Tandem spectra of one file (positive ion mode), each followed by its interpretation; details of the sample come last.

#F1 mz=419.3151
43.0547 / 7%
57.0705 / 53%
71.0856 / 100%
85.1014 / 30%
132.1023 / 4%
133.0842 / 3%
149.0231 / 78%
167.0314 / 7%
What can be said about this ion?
C26H42O4, seen as [M+H]+. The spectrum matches Bis(3,5,5-trimethylhexyl) phthalate, CC(CCOC(=O)c1ccccc1C(=O)OCCC(C)CC(C)(C)C)CC(C)(C)C (MSI level 2). Ambiguous: Maxacalcitol (C=C1C(=CC=C2CCCC3(C)C2CCC3C(C)OCCC(C)(C)O)CC(O)CC1O) fits too. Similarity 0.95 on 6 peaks. Eluted at 6518 s.
Peaks: 149.0231 = C8H5O3+ | 85.1014 = C6H13+ | 71.0856 = C5H11+ | 57.0705 = C4H9+ | 43.0547 = C3H7+

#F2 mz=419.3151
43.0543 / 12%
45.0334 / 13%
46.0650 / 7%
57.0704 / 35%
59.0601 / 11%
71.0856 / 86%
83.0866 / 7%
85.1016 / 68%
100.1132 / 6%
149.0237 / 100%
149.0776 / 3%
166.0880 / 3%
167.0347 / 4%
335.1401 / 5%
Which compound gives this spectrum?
Neutral formula C26H42O4 ([M+H]+); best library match Bis(3,5,5-trimethylhexyl) phthalate, SMILES CC(CCOC(=O)c1ccccc1C(=O)OCCC(C)CC(C)(C)C)CC(C)(C)C. Regioisomers cannot be ruled out by MS2. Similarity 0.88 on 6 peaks. Eluted at 6515 s.
Peaks: 167.0347 = C8H7O4+ | 149.0237 = C8H5O3+ | 85.1016 = C6H13+ | 71.0856 = C5H11+ | 57.0704 = C4H9+ | 43.0543 = C3H7+

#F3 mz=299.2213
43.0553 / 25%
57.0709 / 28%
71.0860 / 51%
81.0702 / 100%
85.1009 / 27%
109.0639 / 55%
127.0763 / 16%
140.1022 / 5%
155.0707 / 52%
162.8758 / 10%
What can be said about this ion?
Likely formula C17H30O4 ([M+H]+, ion C17H31O4+). Eluted at 6513 s.
Peaks: 155.0707 = C8H11O3+ | 127.0763 = C7H11O2+ | 109.0639 = C7H9O+ | 85.1009 = C6H13+ | 81.0702 = C6H9+ | 71.0860 = C5H11+ | 57.0709 = C4H9+ | 43.0553 = C3H7+
Possible structures for C17H30O4 [M+H]+ (probability): 2-(7-methyloctoxycarbonyl)cyclohexane-1-carboxylic acid, CC(C)CCCCCCOC(=O)C1CCCCC1C(=O)O (in silico) 0.07 | Mono-isononyl-cyclohexane-1,2-dicarboxylate, CCCCC(C)CCCOC(=O)C1CCCCC1C(=O)O 0.05 | other 0.88

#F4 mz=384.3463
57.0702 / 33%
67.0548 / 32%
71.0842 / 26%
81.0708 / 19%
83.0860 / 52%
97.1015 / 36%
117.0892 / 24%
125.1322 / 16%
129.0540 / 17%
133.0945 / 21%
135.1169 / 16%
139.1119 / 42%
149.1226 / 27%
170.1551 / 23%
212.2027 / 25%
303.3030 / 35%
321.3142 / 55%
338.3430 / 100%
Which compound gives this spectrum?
Likely formula C23H45NO3 ([M+H]+, ion C23H46NO3+). Eluted at 6531 s.
Peaks: 338.3430 = C22H44NO+ (loss of CH2O2) | 321.3142 = C22H41O+ (loss of CH5NO2) | 303.3030 = C22H39+ (loss of CH7NO3) | 170.1551 = C10H20NO+ | 139.1119 = C9H15O+ | 135.1169 = C10H15+ | 129.0540 = C6H9O3+ | 125.1322 = C9H17+ | 97.1015 = C7H13+ | 83.0860 = C6H11+ | 81.0708 = C6H9+ | 67.0548 = C5H7+ | 57.0702 = C4H9+

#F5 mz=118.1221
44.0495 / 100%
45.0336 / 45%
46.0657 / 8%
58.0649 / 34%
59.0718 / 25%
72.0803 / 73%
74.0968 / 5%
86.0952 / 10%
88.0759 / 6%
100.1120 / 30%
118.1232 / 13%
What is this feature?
N,N-Diethylethanolamine, C6H15NO, [M+H]+, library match (level 2). SMILES CCN(CC)CCO. Class: Organic nitrogen compounds / Organonitrogen compounds. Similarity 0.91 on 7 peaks. Eluted at 6510 s.
Peaks: 118.1232 = C6H16NO+ (precursor) | 100.1120 = C6H14N+ (loss of H2O) | 74.0968 = C4H12N+ (loss of C2H4O) | 72.0803 = C4H10N+ (loss of C2H6O) | 58.0649 = C3H8N+ (loss of C3H8O) | 46.0657 = C2H8N+ (loss of C4H8O) | 45.0336 = C2H5O+ (loss of C4H11N) | 44.0495 = C2H6N+ (loss of C4H10O)

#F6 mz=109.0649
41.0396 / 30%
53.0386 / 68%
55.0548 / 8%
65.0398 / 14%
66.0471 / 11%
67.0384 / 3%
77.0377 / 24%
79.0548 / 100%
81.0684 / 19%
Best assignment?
Tentative composition C7H9O+. Eluted at 6525 s.
Peaks: 79.0548 = C6H7+ (loss of CH2O) | 77.0377 = C6H5+ (loss of CH4O) | 55.0548 = C4H7+ (loss of C3H2O) | 53.0386 = C4H5+ (loss of C3H4O) | 41.0396 = C3H5+ (loss of C4H4O)

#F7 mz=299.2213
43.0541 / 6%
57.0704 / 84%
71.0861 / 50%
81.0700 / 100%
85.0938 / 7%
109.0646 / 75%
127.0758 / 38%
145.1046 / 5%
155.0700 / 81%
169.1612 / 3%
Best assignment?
Likely formula C17H30O4 ([M+H]+, ion C17H31O4+). Eluted at 6515 s.
Peaks: 155.0700 = C8H11O3+ | 127.0758 = C7H11O2+ | 109.0646 = C7H9O+ | 81.0700 = C6H9+ | 71.0861 = C5H11+ | 57.0704 = C4H9+ | 43.0541 = C3H7+
Possible structures for C17H30O4 [M+H]+ (probability): 2-(7-methyloctoxycarbonyl)cyclohexane-1-carboxylic acid, CC(C)CCCCCCOC(=O)C1CCCCC1C(=O)O (in silico) 0.07 | Mono-isononyl-cyclohexane-1,2-dicarboxylate, CCCCC(C)CCCOC(=O)C1CCCCC1C(=O)O 0.05 | other 0.88

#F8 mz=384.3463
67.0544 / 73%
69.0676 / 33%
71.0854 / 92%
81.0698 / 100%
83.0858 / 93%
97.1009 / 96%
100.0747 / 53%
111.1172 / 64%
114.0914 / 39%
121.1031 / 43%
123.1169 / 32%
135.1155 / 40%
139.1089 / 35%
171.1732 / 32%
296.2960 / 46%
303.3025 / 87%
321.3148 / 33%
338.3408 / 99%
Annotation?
Likely formula C23H45NO3 ([M+H]+, ion C23H46NO3+). Eluted at 6530 s.
Peaks: 338.3408 = C22H44NO+ (loss of CH2O2) | 321.3148 = C22H41O+ (loss of CH5NO2) | 296.2960 = C19H38NO+ (loss of C4H8O2) | 123.1169 = C9H15+ | 114.0914 = C6H12NO+ | 111.1172 = C8H15+ | 100.0747 = C5H10NO+ | 97.1009 = C7H13+ | 83.0858 = C6H11+ | 81.0698 = C6H9+ | 71.0854 = C5H11+ | 67.0544 = C5H7+
Possible structures for C23H45NO3 [M+H]+ (probability): 23-amino-23-oxotricosanoic acid, NC(=O)CCCCCCCCCCCCCCCCCCCCCC(=O)O 0.15 | other 0.85

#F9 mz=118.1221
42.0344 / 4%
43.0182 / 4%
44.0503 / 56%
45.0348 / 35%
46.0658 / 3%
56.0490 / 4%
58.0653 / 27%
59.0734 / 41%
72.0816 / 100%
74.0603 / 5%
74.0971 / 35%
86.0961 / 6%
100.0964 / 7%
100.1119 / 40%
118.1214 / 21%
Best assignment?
[M+H]+ of N,N-Diethylethanolamine (C6H15NO); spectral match. CCN(CC)CCO. Belongs to Organonitrogen compounds. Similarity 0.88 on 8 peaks. Eluted at 6543 s.
Peaks: 118.1214 = C6H16NO+ (precursor) | 100.1119 = C6H14N+ (loss of H2O) | 74.0971 = C4H12N+ (loss of C2H4O) | 72.0816 = C4H10N+ (loss of C2H6O) | 58.0653 = C3H8N+ (loss of C3H8O) | 56.0490 = C3H6N+ (loss of C3H10O) | 46.0658 = C2H8N+ (loss of C4H8O) | 44.0503 = C2H6N+ (loss of C4H10O)

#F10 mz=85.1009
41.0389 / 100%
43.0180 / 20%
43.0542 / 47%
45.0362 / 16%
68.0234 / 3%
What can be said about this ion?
Ion formula C6H13+; adduct and structure open. Eluted at 6501 s.
Peaks: 43.0542 = C3H7+ (loss of C3H6) | 41.0389 = C3H5+ (loss of C3H8)
Possible structures for C6H12 [M+H]+ (probability): 4-Methyl-1-pentene, C=CCC(C)C 0.15 | other 0.85

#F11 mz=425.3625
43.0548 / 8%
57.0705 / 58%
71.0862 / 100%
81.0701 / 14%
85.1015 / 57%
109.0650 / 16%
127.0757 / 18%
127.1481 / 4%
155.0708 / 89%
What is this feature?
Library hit: DINCH; C26H48O4; [M+H]+; CC(C)CCCCCCOC(=O)C1CCCCC1C(=O)OCCCCCCC(C)C. Isomers are not excluded. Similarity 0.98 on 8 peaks. Eluted at 6526 s.
Peaks: 155.0708 = C8H11O3+ | 127.1481 = C9H19+ (*CCCCCCC(C)C) | 127.0757 = C7H11O2+ | 109.0650 = C7H9O+ | 85.1015 = C6H13+ (*CCCC(C)C) | 81.0701 = C6H9+ | 71.0862 = C5H11+ (*CCC(C)C) | 57.0705 = C4H9+ (*CC(C)C)

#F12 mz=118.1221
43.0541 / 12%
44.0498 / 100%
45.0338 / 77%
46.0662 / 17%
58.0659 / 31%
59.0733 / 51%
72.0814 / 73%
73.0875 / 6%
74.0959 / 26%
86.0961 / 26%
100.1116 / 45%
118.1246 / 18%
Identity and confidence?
Putatively N,N-Diethylethanolamine (C6H15NO, [M+H]+): CCN(CC)CCO. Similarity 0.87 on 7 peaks. Eluted at 6508 s.
Peaks: 100.1116 = C6H14N+ (loss of H2O) | 74.0959 = C4H12N+ (loss of C2H4O) | 72.0814 = C4H10N+ (loss of C2H6O) | 58.0659 = C3H8N+ (loss of C3H8O) | 46.0662 = C2H8N+ (loss of C4H8O) | 45.0338 = C2H5O+ (loss of C4H11N) | 44.0498 = C2H6N+ (loss of C4H10O)

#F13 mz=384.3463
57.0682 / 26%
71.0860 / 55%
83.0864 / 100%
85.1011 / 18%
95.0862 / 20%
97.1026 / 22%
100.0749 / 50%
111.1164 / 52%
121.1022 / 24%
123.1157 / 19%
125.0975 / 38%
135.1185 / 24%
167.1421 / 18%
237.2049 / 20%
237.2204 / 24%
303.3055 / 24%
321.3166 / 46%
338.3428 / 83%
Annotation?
Likely formula C23H45NO3 ([M+H]+, ion C23H46NO3+). Eluted at 6496 s.
Peaks: 338.3428 = C22H44NO+ (loss of CH2O2) | 321.3166 = C22H41O+ (loss of CH5NO2) | 303.3055 = C22H39+ (loss of CH7NO3) | 237.2204 = C16H29O+ | 167.1421 = C11H19O+ | 121.1022 = C9H13+ | 111.1164 = C8H15+ | 100.0749 = C5H10NO+ | 95.0862 = C7H11+ | 85.1011 = C6H13+ | 83.0864 = C6H11+ | 71.0860 = C5H11+
Possible structures for C23H45NO3 [M+H]+ (probability): 23-amino-23-oxotricosanoic acid, NC(=O)CCCCCCCCCCCCCCCCCCCCCC(=O)O 0.42 | other 0.58

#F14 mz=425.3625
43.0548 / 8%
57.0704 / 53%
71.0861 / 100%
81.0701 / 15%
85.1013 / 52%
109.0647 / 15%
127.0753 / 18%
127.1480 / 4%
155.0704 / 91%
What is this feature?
C26H48O4, seen as [M+H]+. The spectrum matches DINCH, CC(C)CCCCCCOC(=O)C1CCCCC1C(=O)OCCCCCCC(C)C (MSI level 2). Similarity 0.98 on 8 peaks. Eluted at 6528 s.
Peaks: 155.0704 = C8H11O3+ | 127.1480 = C9H19+ (*CCCCCCC(C)C) | 127.0753 = C7H11O2+ | 109.0647 = C7H9O+ | 85.1013 = C6H13+ (*CCCC(C)C) | 81.0701 = C6H9+ | 71.0861 = C5H11+ (*CCC(C)C) | 57.0704 = C4H9+ (*CC(C)C)

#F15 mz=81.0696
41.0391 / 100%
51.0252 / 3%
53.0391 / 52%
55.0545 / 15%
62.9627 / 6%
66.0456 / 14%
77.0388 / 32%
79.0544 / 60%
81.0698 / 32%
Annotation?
Tentative composition C6H9+. Possibly formed in the source. Eluted at 6517 s.
Peaks: 81.0698 = C6H9+ (precursor) | 55.0545 = C4H7+ (loss of C2H2) | 53.0391 = C4H5+ (loss of C2H4) | 41.0391 = C3H5+ (loss of C3H4)

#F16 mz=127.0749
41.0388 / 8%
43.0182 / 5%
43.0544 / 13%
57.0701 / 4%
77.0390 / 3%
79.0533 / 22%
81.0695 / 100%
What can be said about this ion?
Ion formula C7H11O2+; adduct and structure open. Eluted at 6509 s.
Peaks: 81.0695 = C6H9+ (loss of CH2O2) | 79.0533 = C6H7+ (loss of CH4O2) | 57.0701 = C4H9+ (loss of C3H2O2) | 43.0544 = C3H7+ (loss of C4H4O2) | 43.0182 = C2H3O+ (loss of C5H8O) | 41.0388 = C3H5+ (loss of C4H6O2)

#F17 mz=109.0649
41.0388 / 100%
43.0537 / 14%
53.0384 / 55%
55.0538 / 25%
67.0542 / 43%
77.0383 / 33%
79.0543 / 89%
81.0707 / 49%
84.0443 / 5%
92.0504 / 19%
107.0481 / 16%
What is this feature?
Ion formula C7H9O+; adduct and structure open. May be an in-source fragment of F11. Eluted at 6528 s.
Peaks: 81.0707 = C6H9+ (loss of CO) | 79.0543 = C6H7+ (loss of CH2O) | 77.0383 = C6H5+ (loss of CH4O) | 67.0542 = C5H7+ (loss of C2H2O) | 55.0538 = C4H7+ (loss of C3H2O) | 53.0384 = C4H5+ (loss of C3H4O) | 43.0537 = C3H7+ (loss of C4H2O) | 41.0388 = C3H5+ (loss of C4H4O)

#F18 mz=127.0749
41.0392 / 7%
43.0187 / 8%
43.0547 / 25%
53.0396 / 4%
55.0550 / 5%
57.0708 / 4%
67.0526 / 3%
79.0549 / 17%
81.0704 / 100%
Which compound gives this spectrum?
Ion formula C7H11O2+; adduct and structure open. Eluted at 6511 s.
Peaks: 81.0704 = C6H9+ (loss of CH2O2) | 79.0549 = C6H7+ (loss of CH4O2) | 57.0708 = C4H9+ (loss of C3H2O2) | 55.0550 = C4H7+ (loss of C3H4O2) | 43.0547 = C3H7+ (loss of C4H4O2) | 43.0187 = C2H3O+ (loss of C5H8O) | 41.0392 = C3H5+ (loss of C4H6O2)

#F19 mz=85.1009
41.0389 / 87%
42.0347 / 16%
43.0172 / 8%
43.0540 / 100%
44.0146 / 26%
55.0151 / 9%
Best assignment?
Ion formula C6H13+; adduct and structure open. Eluted at 6534 s.
Peaks: 43.0540 = C3H7+ (loss of C3H6) | 41.0389 = C3H5+ (loss of C3H8)

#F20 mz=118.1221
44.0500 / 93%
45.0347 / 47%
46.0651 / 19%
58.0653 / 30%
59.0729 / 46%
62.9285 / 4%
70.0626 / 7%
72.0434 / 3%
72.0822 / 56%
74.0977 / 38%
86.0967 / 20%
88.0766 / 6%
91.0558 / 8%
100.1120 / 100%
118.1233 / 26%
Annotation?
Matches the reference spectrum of N,N-Diethylethanolamine. Formula C6H15NO, ion [M+H]+, structure OCCN(CC)CC. Belongs to Organic nitrogen compounds > Organonitrogen compounds. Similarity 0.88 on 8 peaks. Eluted at 6542 s.
Peaks: 118.1233 = C6H16NO+ (precursor) | 100.1120 = C6H14N+ (loss of H2O) | 58.0653 = C3H8N+ (loss of C3H8O) | 46.0651 = C2H8N+ (loss of C4H8O) | 44.0500 = C2H6N+ (loss of C4H10O)

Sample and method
Sample origin: Homo sapiens
MS platform: 6545 Q-TOF LC/MS
Run details: blank injection
Title: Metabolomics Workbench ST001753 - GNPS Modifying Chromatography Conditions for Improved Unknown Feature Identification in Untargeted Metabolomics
